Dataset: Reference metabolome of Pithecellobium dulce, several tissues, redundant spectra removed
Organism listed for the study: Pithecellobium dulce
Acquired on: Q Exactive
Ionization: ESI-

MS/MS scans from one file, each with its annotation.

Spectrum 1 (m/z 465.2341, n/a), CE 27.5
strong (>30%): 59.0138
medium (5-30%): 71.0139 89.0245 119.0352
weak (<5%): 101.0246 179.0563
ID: Composition C21H37O11-; not identified further. (p = 0.99)

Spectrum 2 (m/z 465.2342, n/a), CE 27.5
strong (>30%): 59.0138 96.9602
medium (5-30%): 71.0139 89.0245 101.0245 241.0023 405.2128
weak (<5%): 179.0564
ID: Composition C21H37O11-; not identified further. (p = 0.99)

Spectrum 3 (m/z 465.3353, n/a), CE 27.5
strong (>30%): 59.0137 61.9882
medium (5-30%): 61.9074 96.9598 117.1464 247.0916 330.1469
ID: Unknown.

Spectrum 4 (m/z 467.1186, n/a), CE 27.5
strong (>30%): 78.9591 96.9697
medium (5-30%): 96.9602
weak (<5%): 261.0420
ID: Not annotated.

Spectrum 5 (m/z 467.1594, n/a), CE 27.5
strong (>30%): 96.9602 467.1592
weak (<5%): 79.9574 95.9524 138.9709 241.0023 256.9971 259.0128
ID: Likely formula C19H32O11S ([M-H]-, ion C19H31O11S-). (p = 0.96)

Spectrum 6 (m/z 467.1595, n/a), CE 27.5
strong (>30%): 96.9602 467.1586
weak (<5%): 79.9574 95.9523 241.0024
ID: Likely formula C19H32O11S ([M-H]-, ion C19H31O11S-). (p = 0.97)

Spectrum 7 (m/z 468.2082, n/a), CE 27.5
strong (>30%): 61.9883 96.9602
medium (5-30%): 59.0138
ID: No confident match or formula.

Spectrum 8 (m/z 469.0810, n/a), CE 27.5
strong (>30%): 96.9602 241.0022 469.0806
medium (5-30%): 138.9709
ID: Likely formula C20H22O11S ([M-H]-, ion C20H21O11S-). (p = 0.96)
